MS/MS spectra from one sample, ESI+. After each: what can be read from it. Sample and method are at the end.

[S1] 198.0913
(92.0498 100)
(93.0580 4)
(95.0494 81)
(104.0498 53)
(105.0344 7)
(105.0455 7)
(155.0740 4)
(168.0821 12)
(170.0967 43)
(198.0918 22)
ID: Peaks explained: 170.0967 C12H12N+, 105.0344 C7H5O+, 104.0498 C7H6N+, 95.0494 C6H7O+, 92.0498 C6H6N+. Composition C13H12NO+; not identified further. RT = 546 s

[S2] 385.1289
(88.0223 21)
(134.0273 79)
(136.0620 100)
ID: S-adenosylhomocysteine, Nc1ncnc2c1ncn2C1OC(CSCCC(N)C(=O)O)C(O)C1O; C14H20N6O5S, [M+H]+. No standard was run. RT = 214 s.
Possible structures for C14H20N6O5S [M+H]+ (probability): S-adenosylhomocysteine, Nc1ncnc2c1ncn2C1OC(CSCCC(N)C(=O)O)C(O)C1O: 0.91; something else: 0.09

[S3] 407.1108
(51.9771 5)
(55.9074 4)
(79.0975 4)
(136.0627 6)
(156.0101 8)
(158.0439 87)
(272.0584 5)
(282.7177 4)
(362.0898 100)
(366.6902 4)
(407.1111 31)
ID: Marker ions: 136.0627 protonated adenine. [M+Na]+ of S-adenosylhomocysteine (C14H20N6O5S); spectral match. Nc1ncnc2c1ncn2C1OC(CSCCC(N)C(=O)O)C(O)C1O Stereochemistry is not determined. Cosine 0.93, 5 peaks. RT = 207 s

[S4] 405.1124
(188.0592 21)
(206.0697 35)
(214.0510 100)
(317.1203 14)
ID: N-acetyl-dl-methionine, CSCCC(NC(C)=O)C(=O)O; C7H13NO3S, [2M+Na]+. No standard was run. This ion alone may not settle the call. RT = 338 s

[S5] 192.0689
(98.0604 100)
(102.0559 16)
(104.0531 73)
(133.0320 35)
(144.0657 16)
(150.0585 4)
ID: Formula C7H13NO3S, ion [M+H]+. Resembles N-acetyl-dl-methionine (CSCCC(NC(C)=O)C(=O)O) but not peak for peak; possibly an isomer. The isomer CCCC(=O)NC(CS)C(=O)O fits about as well. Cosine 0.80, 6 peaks. RT = 338 s

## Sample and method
Acquired on: Thermo Fusion
Run type: standard
Material: metabolite standards
Project: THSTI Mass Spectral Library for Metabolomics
